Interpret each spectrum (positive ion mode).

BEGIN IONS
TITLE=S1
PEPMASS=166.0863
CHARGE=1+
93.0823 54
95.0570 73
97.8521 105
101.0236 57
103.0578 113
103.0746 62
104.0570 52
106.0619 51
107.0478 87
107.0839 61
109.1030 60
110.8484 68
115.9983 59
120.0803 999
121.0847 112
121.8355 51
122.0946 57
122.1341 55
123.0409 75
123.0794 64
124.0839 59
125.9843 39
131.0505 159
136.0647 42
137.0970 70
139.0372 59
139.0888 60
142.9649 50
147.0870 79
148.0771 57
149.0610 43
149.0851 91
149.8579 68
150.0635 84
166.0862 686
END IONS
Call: Likely formula C9H11NO2 ([M+H]+, ion C9H12NO2+). tR 0.8 min.
Peak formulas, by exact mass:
120.0803 = C8H10N+ loss of CH2O2
166.0862 = C9H12NO2+ precursor

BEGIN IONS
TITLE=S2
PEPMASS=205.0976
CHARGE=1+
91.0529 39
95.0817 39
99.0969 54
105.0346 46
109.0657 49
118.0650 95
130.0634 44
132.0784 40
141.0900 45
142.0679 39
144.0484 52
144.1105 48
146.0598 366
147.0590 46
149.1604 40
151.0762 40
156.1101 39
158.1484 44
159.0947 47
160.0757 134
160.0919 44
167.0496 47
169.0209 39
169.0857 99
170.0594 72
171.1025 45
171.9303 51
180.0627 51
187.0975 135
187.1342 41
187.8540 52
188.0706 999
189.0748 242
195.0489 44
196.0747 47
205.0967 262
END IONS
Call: Likely formula C11H12N2O2 ([M+H]+, ion C11H13N2O2+). Class: Indoles and derivatives. tR 1.2 min.
Structure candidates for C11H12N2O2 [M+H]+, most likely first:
Tryptophan, NC(Cc1c[nH]c2ccccc12)C(=O)O 0.24
2-(1H-indol-3-ylmethylamino)acetic acid, O=C(O)CNCc1c[nH]c2ccccc12 0.19
something else 0.57
Peak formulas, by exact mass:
109.0657 = C7H9O+ loss of C4H4N2O
118.0650 = C8H8N+ loss of C3H5NO2
146.0598 = C9H8NO+ loss of C2H5NO
160.0757 = C10H10NO+ loss of CH3NO
170.0594 = C11H8NO+ loss of H2O + NH3
188.0706 = C11H10NO2+ loss of NH3
205.0967 = C11H13N2O2+ precursor

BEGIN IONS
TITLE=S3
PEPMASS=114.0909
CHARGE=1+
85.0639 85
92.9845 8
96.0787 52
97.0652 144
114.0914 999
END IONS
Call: The ion is C6H12NO+. tR 1.6 min.
Peak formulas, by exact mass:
85.0639 = C5H9O+ loss of CH3N
97.0652 = C6H9O+ loss of NH3
114.0914 = C6H12NO+ precursor

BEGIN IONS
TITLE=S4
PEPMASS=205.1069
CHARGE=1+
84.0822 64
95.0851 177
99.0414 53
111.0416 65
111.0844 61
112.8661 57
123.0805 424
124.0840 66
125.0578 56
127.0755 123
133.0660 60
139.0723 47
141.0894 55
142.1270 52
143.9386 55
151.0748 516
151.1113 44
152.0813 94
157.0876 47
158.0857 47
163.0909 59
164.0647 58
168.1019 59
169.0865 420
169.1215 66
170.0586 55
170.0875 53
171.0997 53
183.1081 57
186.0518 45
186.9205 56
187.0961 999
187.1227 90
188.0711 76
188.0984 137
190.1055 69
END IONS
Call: Likely formula C9H16O5 ([M+H]+, ion C9H17O5+). tR 2.0 min.
Peak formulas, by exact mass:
95.0851 = C7H11+
123.0805 = C8H11O+ loss of CH6O4
127.0755 = C7H11O2+ loss of C2H6O3
151.0748 = C9H11O2+ loss of 3 H2O
169.0865 = C9H13O3+ loss of 2 H2O
187.0961 = C9H15O4+ loss of H2O

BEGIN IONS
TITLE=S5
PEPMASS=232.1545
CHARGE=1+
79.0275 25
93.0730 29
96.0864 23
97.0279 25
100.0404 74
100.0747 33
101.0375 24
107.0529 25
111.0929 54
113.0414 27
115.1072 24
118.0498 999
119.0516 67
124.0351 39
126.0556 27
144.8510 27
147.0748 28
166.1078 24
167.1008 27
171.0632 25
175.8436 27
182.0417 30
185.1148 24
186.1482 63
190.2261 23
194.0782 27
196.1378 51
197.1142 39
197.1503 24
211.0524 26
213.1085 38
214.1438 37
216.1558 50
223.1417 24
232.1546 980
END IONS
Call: The ion is C11H22NO4+. tR 2.1 min.
Peak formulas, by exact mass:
118.0498 = C4H8NO3+
186.1482 = C10H20NO2+ loss of CH2O2
232.1546 = C11H22NO4+ precursor

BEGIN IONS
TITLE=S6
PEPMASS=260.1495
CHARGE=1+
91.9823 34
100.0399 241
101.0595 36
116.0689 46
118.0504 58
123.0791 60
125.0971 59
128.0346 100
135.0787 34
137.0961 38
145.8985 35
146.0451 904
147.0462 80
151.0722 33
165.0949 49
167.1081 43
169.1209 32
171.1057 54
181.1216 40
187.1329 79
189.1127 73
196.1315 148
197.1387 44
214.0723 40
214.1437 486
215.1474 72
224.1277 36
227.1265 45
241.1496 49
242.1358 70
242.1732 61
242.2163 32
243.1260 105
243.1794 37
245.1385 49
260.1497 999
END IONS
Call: Likely formula C12H21NO5 ([M+H]+, ion C12H22NO5+). Class: Carboxylic acids and derivatives. tR 2.3 min.
Peak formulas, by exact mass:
100.0399 = C4H6NO2+
118.0504 = C4H8NO3+
125.0971 = C8H13O+
128.0346 = C5H6NO3+
137.0961 = C9H13O+
146.0451 = C5H8NO4+
181.1216 = C11H17O2+ loss of CH5NO3
187.1329 = C10H19O3+ loss of C2H3NO2
189.1127 = C9H17O4+ loss of C3H5NO
214.1437 = C11H20NO3+ loss of CH2O2
260.1497 = C12H22NO5+ precursor

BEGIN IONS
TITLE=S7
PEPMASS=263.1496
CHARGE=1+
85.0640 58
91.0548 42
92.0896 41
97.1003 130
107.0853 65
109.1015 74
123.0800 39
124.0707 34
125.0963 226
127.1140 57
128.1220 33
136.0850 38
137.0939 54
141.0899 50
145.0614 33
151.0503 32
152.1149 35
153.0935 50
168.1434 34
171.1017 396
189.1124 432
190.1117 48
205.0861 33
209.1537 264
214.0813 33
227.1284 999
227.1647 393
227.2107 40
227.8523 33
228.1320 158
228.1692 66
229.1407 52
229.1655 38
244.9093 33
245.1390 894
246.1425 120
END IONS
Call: Likely formula C12H22O6 ([M+H]+, ion C12H23O6+). Class: Hydroxy acids and derivatives. tR 3.1 min.
Peak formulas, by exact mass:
85.0640 = C5H9O+
91.0548 = C7H7+
97.1003 = C7H13+
107.0853 = C8H11+
109.1015 = C8H13+
125.0963 = C8H13O+
171.1017 = C9H15O3+ loss of C3H8O3
189.1124 = C9H17O4+ loss of C3H6O2
227.1284 = C12H19O4+ loss of 2 H2O
245.1390 = C12H21O5+ loss of H2O

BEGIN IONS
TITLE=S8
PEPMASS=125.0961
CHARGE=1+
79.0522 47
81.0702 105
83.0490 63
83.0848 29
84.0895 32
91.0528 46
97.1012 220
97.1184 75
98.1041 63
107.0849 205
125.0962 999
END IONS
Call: The ion is C8H13O+. tR 3.2 min.
Structure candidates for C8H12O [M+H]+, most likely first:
2,5,5-trimethylcyclopent-2-en-1-one, CC1=CCC(C)(C)C1=O 0.04
2,3-Dimethyl-2-cyclohexen-1-one, CC1=C(C)C(=O)CCC1 0.04
3,5-dimethylhexa-2,4-dienal, CC(C)=CC(C)=CC=O 0.03
CC1=C(C=O)C(C)CC1 (in silico) 0.03
something else 0.86
Peak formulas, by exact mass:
81.0702 = C6H9+ loss of C2H4O
83.0490 = C5H7O+ loss of C3H6
83.0848 = C6H11+ loss of C2H2O
97.1012 = C7H13+ loss of CO
107.0849 = C8H11+ loss of H2O
125.0962 = C8H13O+ precursor

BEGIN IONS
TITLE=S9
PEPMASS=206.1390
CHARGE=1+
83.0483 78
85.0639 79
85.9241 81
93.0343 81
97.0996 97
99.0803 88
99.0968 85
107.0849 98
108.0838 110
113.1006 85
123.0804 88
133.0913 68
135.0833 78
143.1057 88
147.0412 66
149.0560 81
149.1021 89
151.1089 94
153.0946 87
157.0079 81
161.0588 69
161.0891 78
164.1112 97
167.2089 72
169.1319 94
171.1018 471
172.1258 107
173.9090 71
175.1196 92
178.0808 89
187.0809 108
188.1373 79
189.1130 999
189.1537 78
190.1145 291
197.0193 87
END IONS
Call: The ion is C9H20NO4+. tR 3.2 min.
Peak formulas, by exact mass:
83.0483 = C5H7O+
85.0639 = C5H9O+
93.0343 = C6H5O+
99.0803 = C6H11O+
107.0849 = C8H11+ loss of CH9NO4
123.0804 = C8H11O+ loss of CH9NO3
143.1057 = C8H15O2+ loss of CH5NO2
171.1018 = C9H15O3+ loss of H2O + NH3
189.1130 = C9H17O4+ loss of NH3

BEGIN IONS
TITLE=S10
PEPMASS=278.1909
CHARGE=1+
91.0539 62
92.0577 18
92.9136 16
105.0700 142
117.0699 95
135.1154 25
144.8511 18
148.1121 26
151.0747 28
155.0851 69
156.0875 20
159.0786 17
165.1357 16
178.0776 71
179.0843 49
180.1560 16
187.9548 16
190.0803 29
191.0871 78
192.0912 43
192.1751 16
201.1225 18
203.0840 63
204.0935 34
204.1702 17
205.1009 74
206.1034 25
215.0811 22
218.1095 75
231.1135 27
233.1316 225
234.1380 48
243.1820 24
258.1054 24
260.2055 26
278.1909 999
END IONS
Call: The ion is C20H24N+. Class: Dibenzocycloheptenes. tR 4.2 min.
Peak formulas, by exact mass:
91.0539 = C7H7+
105.0700 = C8H9+
117.0699 = C9H9+
148.1121 = C10H14N+
155.0851 = C12H11+
178.0776 = C14H10+•
204.0935 = C16H12+•
205.1009 = C16H13+ loss of C4H11N
218.1095 = C17H14+•
233.1316 = C18H17+ loss of C2H7N
278.1909 = C20H24N+ precursor

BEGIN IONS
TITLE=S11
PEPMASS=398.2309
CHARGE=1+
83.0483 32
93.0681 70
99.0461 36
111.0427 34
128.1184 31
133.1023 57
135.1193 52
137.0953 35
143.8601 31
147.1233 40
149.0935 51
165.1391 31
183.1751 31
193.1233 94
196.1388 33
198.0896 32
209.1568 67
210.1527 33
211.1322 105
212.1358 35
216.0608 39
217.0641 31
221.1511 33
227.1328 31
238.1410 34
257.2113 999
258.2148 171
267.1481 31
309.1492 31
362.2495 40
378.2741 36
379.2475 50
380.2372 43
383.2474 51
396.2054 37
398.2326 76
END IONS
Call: Lipid: LPE 12:0 (C17H36NO7P, [M+H]+). Branching and the place of the chain on the backbone are not determined. tR 4.7 min.
Peak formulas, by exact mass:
193.1233 = C12H17O2+
211.1322 = C12H19O3+
257.2113 = C15H29O3+
398.2326 = C17H37NO7P+ precursor

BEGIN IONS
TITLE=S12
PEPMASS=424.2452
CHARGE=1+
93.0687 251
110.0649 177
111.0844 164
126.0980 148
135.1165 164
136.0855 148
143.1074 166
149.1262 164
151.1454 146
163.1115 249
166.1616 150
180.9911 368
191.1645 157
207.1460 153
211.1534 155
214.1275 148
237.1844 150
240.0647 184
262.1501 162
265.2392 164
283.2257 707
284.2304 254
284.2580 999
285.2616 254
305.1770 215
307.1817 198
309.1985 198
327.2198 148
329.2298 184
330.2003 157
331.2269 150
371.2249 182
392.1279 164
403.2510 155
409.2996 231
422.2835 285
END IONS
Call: [M+H]+ of LPE 14:1, C19H38NO7P (rule-based lipid annotation). The chain is known only by its carbons and double bonds. tR 5.0 min.
Peak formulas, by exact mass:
135.1165 = C10H15+
143.1074 = C8H15O2+
163.1115 = C11H15O+
191.1645 = C10H23O3+
237.1844 = C15H25O2+
240.0647 = C7H15NO6P+
283.2257 = C17H31O3+
284.2580 = C17H34NO2+

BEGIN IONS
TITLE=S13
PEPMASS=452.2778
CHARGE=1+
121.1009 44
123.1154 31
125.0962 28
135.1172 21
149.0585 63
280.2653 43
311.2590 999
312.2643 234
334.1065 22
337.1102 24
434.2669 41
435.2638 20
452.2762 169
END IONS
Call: lysophosphatidylethanolamine; LPE 16:1; C21H42NO7P; [M+H]+. tR 5.5 min.
Peak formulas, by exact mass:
121.1009 = C9H13+
280.2653 = C18H34NO+
311.2590 = C19H35O3+
434.2669 = C21H41NO6P+ loss of H2O
452.2762 = C21H43NO7P+ precursor

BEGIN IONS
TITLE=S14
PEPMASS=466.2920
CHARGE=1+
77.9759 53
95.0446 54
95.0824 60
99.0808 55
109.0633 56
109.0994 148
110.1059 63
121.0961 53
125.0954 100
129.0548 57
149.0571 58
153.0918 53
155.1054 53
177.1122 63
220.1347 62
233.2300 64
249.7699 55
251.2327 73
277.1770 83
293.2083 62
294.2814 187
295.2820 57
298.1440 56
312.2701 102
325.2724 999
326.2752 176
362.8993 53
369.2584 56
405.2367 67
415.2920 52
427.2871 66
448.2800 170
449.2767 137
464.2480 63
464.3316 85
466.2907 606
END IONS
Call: Level 3: LPE 17:1 | C22H44NO7P | [M+H]+. tR 5.8 min.
Peak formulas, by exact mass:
99.0808 = C6H11O+
125.0954 = C8H13O+
129.0548 = C6H9O3+
153.0918 = C9H13O2+
177.1122 = C8H17O4+
325.2724 = C20H37O3+
448.2800 = C22H43NO6P+ loss of H2O
466.2907 = C22H45NO7P+ precursor

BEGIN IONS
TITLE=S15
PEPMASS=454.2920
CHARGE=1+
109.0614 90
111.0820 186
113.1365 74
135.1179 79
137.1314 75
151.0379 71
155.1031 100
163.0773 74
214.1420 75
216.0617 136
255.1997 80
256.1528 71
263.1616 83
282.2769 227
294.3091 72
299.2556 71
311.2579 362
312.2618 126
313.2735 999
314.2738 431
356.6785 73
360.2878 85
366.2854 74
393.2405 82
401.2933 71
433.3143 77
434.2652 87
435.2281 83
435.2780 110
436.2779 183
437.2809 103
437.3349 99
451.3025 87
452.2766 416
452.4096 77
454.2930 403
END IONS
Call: LPE 16:0, C21H44NO7P, [M+H]+; lysophosphatidylethanolamine by its class-specific fragments. tR 5.9 min.
Peak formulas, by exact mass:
135.1179 = C10H15+
311.2579 = C19H35O3+
313.2735 = C19H37O3+
393.2405 = C19H38O6P+ loss of C2H7NO
454.2930 = C21H45NO7P+ precursor

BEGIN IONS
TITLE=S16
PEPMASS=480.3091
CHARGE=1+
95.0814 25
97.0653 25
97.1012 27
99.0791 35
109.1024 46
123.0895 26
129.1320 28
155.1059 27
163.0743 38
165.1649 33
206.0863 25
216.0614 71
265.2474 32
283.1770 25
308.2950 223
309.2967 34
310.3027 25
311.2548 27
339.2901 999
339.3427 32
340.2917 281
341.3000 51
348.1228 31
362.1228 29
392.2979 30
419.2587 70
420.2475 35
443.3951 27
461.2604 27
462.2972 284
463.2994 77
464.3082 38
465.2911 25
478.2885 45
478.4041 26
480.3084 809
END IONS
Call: lysophosphatidylethanolamine; LPE 18:1; C23H46NO7P; [M+H]+. Double-bond position and branching are not determined. tR 6.1 min.
Peak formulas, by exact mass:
308.2950 = C20H38NO+
339.2901 = C21H39O3+
462.2972 = C23H45NO6P+ loss of H2O
480.3084 = C23H47NO7P+ precursor

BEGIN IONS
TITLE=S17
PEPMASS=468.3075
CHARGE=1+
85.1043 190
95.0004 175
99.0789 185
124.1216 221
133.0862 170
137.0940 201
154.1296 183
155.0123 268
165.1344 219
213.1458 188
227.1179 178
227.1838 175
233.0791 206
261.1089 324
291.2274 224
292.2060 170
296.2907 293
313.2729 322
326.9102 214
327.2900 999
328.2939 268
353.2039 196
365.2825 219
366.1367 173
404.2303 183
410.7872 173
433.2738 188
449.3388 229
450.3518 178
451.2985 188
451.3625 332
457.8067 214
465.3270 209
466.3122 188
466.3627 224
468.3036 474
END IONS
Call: Fragments are those of a lysophosphatidylethanolamine. Mass fits LPE 17:0, C22H46NO7P, as [M+H]+. tR 6.3 min.
Peak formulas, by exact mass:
95.0004 = C4HNO2+•
133.0862 = C6H13O3+
233.0791 = C6H18O7P+
261.1089 = C8H22O7P+
313.2729 = C19H37O3+
327.2900 = C20H39O3+
365.2825 = C19H42O4P+
433.2738 = C22H42O6P+ loss of H2O + NH3
468.3036 = C22H47NO7P+ precursor

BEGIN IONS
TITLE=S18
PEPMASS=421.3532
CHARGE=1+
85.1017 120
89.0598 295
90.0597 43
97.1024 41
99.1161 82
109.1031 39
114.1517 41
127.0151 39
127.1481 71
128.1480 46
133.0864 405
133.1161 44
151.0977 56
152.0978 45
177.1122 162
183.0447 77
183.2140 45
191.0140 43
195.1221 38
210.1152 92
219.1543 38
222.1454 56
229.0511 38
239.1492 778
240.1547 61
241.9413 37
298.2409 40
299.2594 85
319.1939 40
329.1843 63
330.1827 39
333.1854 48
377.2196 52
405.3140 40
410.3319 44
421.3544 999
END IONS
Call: Likely formula C23H48O6 ([M+H]+, ion C23H49O6+). Class: Organooxygen compounds. tR 6.8 min.
Structure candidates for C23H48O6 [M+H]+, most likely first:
2-[2-[2-[2-(2-tridecoxyethoxy)ethoxy]ethoxy]ethoxy]ethanol, CCCCCCCCCCCCCOCCOCCOCCOCCOCCO 0.46
CC(C)CC(C)CC(C)CC(C)COCCOCCOCCOCCOCCO 0.04
CC(C)CC(C)CCCC(C)CCOCCOCCOCCOCCOCCO 0.03
something else 0.47
Peak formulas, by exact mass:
85.1017 = C6H13+
99.1161 = C7H15+
127.1481 = C9H19+
195.1221 = C8H19O5+
239.1492 = C10H23O6+
421.3544 = C23H49O6+ precursor

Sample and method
Sample origin: Homo sapiens
MS platform: maXis
Study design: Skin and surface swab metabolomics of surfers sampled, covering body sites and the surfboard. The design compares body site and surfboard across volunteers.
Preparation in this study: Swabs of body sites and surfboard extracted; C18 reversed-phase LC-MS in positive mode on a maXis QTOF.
Sample: material: skin swab: Mouth; method: C18 reversed phase, positive mode, maXis
Data set: Surferbiome Ireland
